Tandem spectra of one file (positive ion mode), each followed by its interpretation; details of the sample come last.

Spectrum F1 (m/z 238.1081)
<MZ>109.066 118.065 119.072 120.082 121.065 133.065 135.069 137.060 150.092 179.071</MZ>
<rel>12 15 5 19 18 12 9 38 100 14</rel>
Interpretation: C12H16NO4+; most likely C12H15NO4 as [M+H]+. No structure assigned. Class: Carboxylic acids and derivatives. Confidence 1.00. Elutes at 3.2 min.
Ranked candidates for C12H15NO4 [M+H]+: N-Acetyl-O-methyltyrosine, COc1ccc(CC(NC(C)=O)C(=O)O)cc1 (0.30); none of these (0.70)
Fragment ions: 109.066 = C7H9O+ (loss of C5H7NO3); 118.065 = C8H8N+ (loss of C4H8O4); 120.082 = C8H10N+ (loss of C4H6O4); 121.065 = C8H9O+ (loss of C4H7NO3); 133.065 = C9H9O+ (loss of C3H7NO3); 137.060 = C8H9O2+ (loss of C4H7NO2); 150.092 = C9H12NO+ (loss of C3H4O3); 179.071 = C10H11O3+ (loss of C2H5NO)

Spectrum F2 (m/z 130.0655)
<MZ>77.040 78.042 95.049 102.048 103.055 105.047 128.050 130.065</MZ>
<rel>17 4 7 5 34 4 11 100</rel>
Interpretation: Neutral formula C9H7N ([M+H]+); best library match Quinoline, SMILES c1ccc2ncccc2c1. Elutes at 3.9 min.
Fragment ions: 77.040 = C6H5+ (loss of C3H3N); 103.055 = C8H7+ (loss of HCN); 130.065 = C9H8N+ (precursor)

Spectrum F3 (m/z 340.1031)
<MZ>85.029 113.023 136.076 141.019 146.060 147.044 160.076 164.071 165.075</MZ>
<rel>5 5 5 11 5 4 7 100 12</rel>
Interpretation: C15H18NO8+; most likely C15H17NO8 as [M+H]+. No structure assigned. Confidence 0.98. Elutes at 2.8 min.
Fragment ions: 85.029 = C4H5O2+; 113.023 = C5H5O3+; 136.076 = C8H10NO+; 141.019 = C6H5O4+ (loss of C9H13NO4); 146.060 = C9H8NO+ (loss of C6H10O7); 147.044 = C9H7O2+ (loss of C6H11NO6); 160.076 = C10H10NO+ (loss of C5H8O7); 164.071 = C9H10NO2+ (loss of C6H8O6)

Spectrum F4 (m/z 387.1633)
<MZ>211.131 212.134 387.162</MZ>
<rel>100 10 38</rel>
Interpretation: C16H28NaO9+; most likely C16H28O9 as [M+Na]+. No structure assigned. Confidence 0.98. Elutes at 3.2 min.
Fragment ions: 211.131 = C10H20NaO3+ (loss of C6H8O6); 387.162 = C16H28NaO9+ (precursor)

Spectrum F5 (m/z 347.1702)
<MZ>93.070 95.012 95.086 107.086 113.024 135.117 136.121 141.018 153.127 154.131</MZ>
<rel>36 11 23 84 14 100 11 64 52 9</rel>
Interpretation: C16H27O8+; most likely C16H26O8 as [M+H]+. No structure assigned. Confidence 0.86. Elutes at 3.6 min.
Fragment ions: 93.070 = C7H9+; 95.012 = C5H3O2+; 95.086 = C7H11+; 107.086 = C8H11+; 113.024 = C5H5O3+; 135.117 = C10H15+; 141.018 = C6H5O4+; 153.127 = C10H17O+ (loss of C6H10O7)

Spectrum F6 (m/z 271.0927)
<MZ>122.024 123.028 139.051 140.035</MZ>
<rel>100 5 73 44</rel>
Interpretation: C11H15N2O6+; most likely C11H14N2O6 as [M+H]+. No structure assigned. Confidence 0.98. Elutes at 0.4 min.
Ranked candidates for C11H14N2O6 [M+H]+: NC(=O)c1cccn(C2OC(CO)C(O)C2O)c1=O (0.25); 1 Beta-ribofuranosylpyridin-4-one 3-carboxamide, NC(=O)c1cn(C2OC(CO)C(O)C2O)ccc1=O (0.07); none of these (0.68)
Fragment ions: 122.024 = C6H4NO2+ (loss of C5H11NO4); 139.051 = C6H7N2O2+ (loss of C5H8O4); 140.035 = C6H6NO3+ (loss of C5H9NO3)

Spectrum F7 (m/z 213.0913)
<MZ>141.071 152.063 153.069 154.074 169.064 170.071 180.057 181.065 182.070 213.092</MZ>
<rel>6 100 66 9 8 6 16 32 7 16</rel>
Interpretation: The ion is C14H13O2+. Confidence 1.00. Elutes at 3.0 min.
Fragment ions: 141.071 = C11H9+ (loss of C3H4O2); 152.063 = C12H8+•; 153.069 = C12H9+ (loss of C2H4O2); 180.057 = C13H8O+•; 181.065 = C13H9O+ (loss of CH4O); 213.092 = C14H13O2+ (precursor)

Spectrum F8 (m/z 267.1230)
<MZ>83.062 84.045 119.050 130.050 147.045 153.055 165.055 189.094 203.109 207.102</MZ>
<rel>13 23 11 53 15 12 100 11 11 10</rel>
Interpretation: The ion is C14H19O5+. Another ion of the same compound would help confirm this. Confidence 0.97. Elutes at 3.5 min.
Fragment ions: 119.050 = C8H7O+ (loss of C6H12O4); 147.045 = C9H7O2+ (loss of C5H12O3); 153.055 = C8H9O3+ (loss of C6H10O2); 165.055 = C9H9O3+ (loss of C5H10O2); 207.102 = C12H15O3+ (loss of C2H4O2)

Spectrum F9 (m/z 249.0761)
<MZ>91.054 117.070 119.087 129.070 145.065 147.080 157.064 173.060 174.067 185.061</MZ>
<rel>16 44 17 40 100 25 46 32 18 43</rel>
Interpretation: C13H13O5+; most likely C13H12O5 as [M+H]+. No structure assigned. Confidence 0.97. Elutes at 2.8 min.
Fragment ions: 91.054 = C7H7+ (loss of C6H6O5); 117.070 = C9H9+ (loss of C4H4O5); 129.070 = C10H9+ (loss of C3H4O5); 145.065 = C10H9O+ (loss of C3H4O4); 147.080 = C10H11O+ (loss of C3H2O4); 173.060 = C11H9O2+ (loss of C2H4O3); 185.061 = C12H9O2+ (loss of CH2O2 + H2O)

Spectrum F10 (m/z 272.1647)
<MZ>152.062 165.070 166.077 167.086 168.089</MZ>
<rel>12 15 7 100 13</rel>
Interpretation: Neutral formula C17H21NO2 ([M+H]+); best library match Diphenhydramine-N-oxide, SMILES C[N+](C)([O-])CCOC(c1ccccc1)c1ccccc1. Elutes at 4.3 min.
Fragment ions: 152.062 = C12H8+•; 167.086 = C13H11+ (loss of C4H11NO2)

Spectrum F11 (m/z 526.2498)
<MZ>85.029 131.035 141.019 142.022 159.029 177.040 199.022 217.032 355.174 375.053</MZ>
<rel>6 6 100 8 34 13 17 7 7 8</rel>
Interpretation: C22H40NO13+; most likely C22H36O13 as [M+NH4]+. No structure assigned. Confidence 0.92. Elutes at 4.0 min.
Fragment ions: 85.029 = C4H5O2+; 131.035 = C5H7O4+; 141.019 = C6H5O4+; 159.029 = C6H7O5+; 177.040 = C6H9O6+

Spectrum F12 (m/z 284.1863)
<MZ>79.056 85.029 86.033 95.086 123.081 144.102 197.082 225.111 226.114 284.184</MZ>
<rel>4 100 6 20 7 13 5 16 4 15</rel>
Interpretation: The ion is C15H26NO4+. Confidence 1.00. Elutes at 3.3 min.
Fragment ions: 85.029 = C4H5O2+ (loss of C11H21NO2); 95.086 = C7H11+ (loss of C8H15NO4); 123.081 = C8H11O+ (loss of C7H15NO3); 144.102 = C7H14NO2+ (loss of C8H12O2); 197.082 = C10H13O4+ (loss of C5H13N); 284.184 = C15H26NO4+ (precursor)

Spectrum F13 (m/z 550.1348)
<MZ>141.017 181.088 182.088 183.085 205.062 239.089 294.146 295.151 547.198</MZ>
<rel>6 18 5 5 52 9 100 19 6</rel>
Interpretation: Precursor ion composition C22H25FN7O5S2+; no structure assigned. Elutes at 3.1 min.

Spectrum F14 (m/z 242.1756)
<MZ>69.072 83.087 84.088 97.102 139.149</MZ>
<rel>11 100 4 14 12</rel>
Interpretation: The ion is C13H24NO3+. Confidence 1.00. Elutes at 4.8 min.
Fragment ions: 83.087 = C6H11+ (loss of C7H13NO3); 97.102 = C7H13+ (loss of C6H11NO3); 139.149 = C10H19+ (loss of C3H5NO3)

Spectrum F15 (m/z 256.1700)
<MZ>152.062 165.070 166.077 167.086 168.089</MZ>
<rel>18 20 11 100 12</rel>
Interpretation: The ion is C17H22NO+. Confidence 1.00. Elutes at 4.1 min.
Fragment ions: 152.062 = C12H8+•; 167.086 = C13H11+ (loss of C4H11NO)

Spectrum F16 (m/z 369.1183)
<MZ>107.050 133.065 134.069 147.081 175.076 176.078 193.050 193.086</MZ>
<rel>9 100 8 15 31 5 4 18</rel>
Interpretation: The ion is C17H21O9+. Confidence 1.00. Elutes at 2.7 min.
Ranked candidates: 5-(3'-hydroxyphenyl)-gamma-valerolactone-3'-O-glucuronide, O=C1CCC(Cc2cccc(OC3OC(C(=O)O)C(O)C(O)C3O)c2)O1 as [M+H]+ (0.19); 5-(4'-hydroxyphenyl)-gamma-valerolactone 4'-glucuronide, O=C1CCC(Cc2ccc(OC3OC(C(=O)O)C(O)C(O)C3O)cc2)O1 as [M+H]+ (0.08); O=C(CCC(O)Cc1cccc(O)c1)OC1OC(C(=O)O)C(O)C(O)C1O as [M+H-H2O]+ (0.04); none of these (0.69)
Fragment ions: 107.050 = C7H7O+; 133.065 = C9H9O+; 147.081 = C10H11O+; 175.076 = C11H11O2+ (loss of C6H10O7); 193.050 = C10H9O4+ (loss of C7H12O5); 193.086 = C11H13O3+ (loss of C6H8O6)

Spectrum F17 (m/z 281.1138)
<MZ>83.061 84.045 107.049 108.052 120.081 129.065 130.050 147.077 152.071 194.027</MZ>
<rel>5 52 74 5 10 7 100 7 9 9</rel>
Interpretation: C13H17N2O5+; most likely C13H16N2O5 as [M+H]+. No structure assigned. Confidence 0.98. Elutes at 0.9 min.
Ranked candidates for C13H16N2O5 [M+H]+: NC(=O)CCC(NC(=O)Cc1ccc(O)cc1)C(=O)O (in silico) (0.21); 3-hydroxyphenylacetoylglutamine, NC(=O)CCC(NC(=O)Cc1cccc(O)c1)C(=O)O (0.08); none of these (0.71)
Fragment ions: 83.061 = C4H7N2+ (loss of C9H10O5); 84.045 = C4H6NO+ (loss of C9H11NO4); 107.049 = C7H7O+ (loss of C6H10N2O4); 120.081 = C8H10N+ (loss of C5H7NO5); 130.050 = C5H8NO3+ (loss of C8H9NO2); 147.077 = C5H11N2O3+ (loss of C8H6O2); 152.071 = C8H10NO2+ (loss of C5H7NO3)

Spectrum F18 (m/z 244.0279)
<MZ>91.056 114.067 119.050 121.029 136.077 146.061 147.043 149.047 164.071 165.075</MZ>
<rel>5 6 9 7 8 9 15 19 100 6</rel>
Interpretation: C9H10NO5S+; most likely C9H9NO5S as [M+H]+. No structure assigned. Confidence 0.98. Elutes at 0.8 min.
Fragment ions: 119.050 = C8H7O+ (loss of CH3NO4S); 121.029 = C7H5O2+ (loss of C2H5NO3S); 146.061 = C9H8NO+ (loss of H2O4S); 149.047 = C8H7NO2+•; 164.071 = C9H10NO2+ (loss of SO3)

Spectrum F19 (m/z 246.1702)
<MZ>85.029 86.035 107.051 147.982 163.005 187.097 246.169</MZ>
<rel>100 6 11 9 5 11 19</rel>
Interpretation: The ion is C12H24NO4+. Confidence 0.98. Elutes at 2.1 min.
Fragment ions: 85.029 = C4H5O2+ (loss of C8H19NO2); 187.097 = C9H15O4+ (loss of C3H9N); 246.169 = C12H24NO4+ (precursor)

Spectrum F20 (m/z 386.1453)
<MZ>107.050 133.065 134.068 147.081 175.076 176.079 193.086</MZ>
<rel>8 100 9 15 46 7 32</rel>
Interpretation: C17H24NO9+; most likely C17H20O9 as [M+NH4]+. No structure assigned. Confidence 0.97. Elutes at 2.8 min.
Fragment ions: 107.050 = C7H7O+; 133.065 = C9H9O+; 147.081 = C10H11O+; 175.076 = C11H11O2+; 193.086 = C11H13O3+ (loss of C6H11NO6)

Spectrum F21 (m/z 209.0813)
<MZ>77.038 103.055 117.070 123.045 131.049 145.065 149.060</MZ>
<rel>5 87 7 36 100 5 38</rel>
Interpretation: The ion is C11H13O4+. Confidence 1.00. Elutes at 2.5 min.
Fragment ions: 77.038 = C6H5+ (loss of C5H8O4); 103.055 = C8H7+ (loss of C3H6O4); 117.070 = C9H9+ (loss of C2H4O4); 123.045 = C7H7O2+ (loss of C4H6O2); 131.049 = C9H7O+ (loss of C2H6O3); 145.065 = C10H9O+ (loss of CH2O2 + H2O); 149.060 = C9H9O2+ (loss of C2H4O2)

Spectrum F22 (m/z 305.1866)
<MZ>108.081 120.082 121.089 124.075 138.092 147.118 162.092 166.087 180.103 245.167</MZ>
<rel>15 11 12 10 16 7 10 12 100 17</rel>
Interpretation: The ion is C17H25N2O3+. Confidence 0.98. Elutes at 3.7 min.
Fragment ions: 108.081 = C7H10N+ (loss of C10H15NO3); 120.082 = C8H10N+ (loss of C9H15NO3); 121.089 = C8H11N+•; 124.075 = C7H10NO+ (loss of C10H15NO2); 138.092 = C8H12NO+ (loss of C9H13NO2); 162.092 = C10H12NO+ (loss of C7H13NO2); 166.087 = C9H12NO2+ (loss of C8H13NO); 180.103 = C10H14NO2+ (loss of C7H11NO)

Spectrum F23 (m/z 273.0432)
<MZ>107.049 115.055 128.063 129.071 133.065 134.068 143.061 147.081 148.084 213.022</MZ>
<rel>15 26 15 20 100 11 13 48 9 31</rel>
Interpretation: The ion is C11H13O6S+. Confidence 0.99. Elutes at 2.5 min.
Fragment ions: 107.049 = C7H7O+ (loss of C4H6O5S); 115.055 = C9H7+ (loss of C2H6O6S); 128.063 = C10H8+•; 129.071 = C10H9+ (loss of CH4O6S); 133.065 = C9H9O+ (loss of C2H4O5S); 147.081 = C10H11O+ (loss of CH2O5S); 213.022 = C9H9O4S+ (loss of C2H4O2)

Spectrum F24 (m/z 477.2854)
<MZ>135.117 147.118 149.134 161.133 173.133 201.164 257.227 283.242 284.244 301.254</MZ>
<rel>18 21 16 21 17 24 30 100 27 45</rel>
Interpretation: Best ion formula, uncertain: C27H41O7+. Confidence 0.72. Elutes at 5.2 min.
Fragment ions: 135.117 = C10H15+; 147.118 = C11H15+; 149.134 = C11H17+; 161.133 = C12H17+; 173.133 = C13H17+; 201.164 = C15H21+; 257.227 = C19H29+; 283.242 = C21H31+ (loss of C6H10O7); 301.254 = C21H33O+ (loss of C6H8O6)

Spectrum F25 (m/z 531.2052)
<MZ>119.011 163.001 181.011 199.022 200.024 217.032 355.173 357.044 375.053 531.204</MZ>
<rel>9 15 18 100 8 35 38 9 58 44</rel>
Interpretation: C22H36NaO13+; most likely C22H36O13 as [M+Na]+. No structure assigned. Confidence 0.99. Elutes at 4.0 min.
Fragment ions: 119.011 = C5H4NaO2+; 163.001 = C6H4NaO4+; 181.011 = C6H6NaO5+; 199.022 = C6H8NaO6+; 217.032 = C6H10NaO7+; 355.173 = C16H28NaO7+ (loss of C6H8O6); 357.044 = C12H14NaO11+ (loss of C10H22O2); 531.204 = C22H36NaO13+ (precursor)

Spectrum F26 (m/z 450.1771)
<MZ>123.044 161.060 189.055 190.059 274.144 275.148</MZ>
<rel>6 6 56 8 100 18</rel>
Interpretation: C22H28NO9+; most likely C22H27NO9 as [M+H]+. No structure assigned. Class: Organooxygen compounds. Confidence 0.98. Elutes at 3.9 min.
Ranked candidates for C22H27NO9 [M+H]+: O=C(O)C1OC(Oc2cc(C=CC=CC(=O)N3CCCCC3)ccc2O)C(O)C(O)C1O (0.17); O=C(O)C1OC(Oc2ccc(C=CC=CC(=O)N3CCCCC3)cc2O)C(O)C(O)C1O (in silico) (0.06); none of these (0.77)
Fragment ions: 123.044 = C7H7O2+; 161.060 = C10H9O2+; 189.055 = C11H9O3+; 274.144 = C16H20NO3+ (loss of C6H8O6)

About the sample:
Source: Homo sapiens
Mass spectrometer: maXis
Run details: clinical group: pregnant; material: urine; treatment: after probiotic supplement; method: C18 RP-UHPLC, positive, Bruker maXis Impact
Project: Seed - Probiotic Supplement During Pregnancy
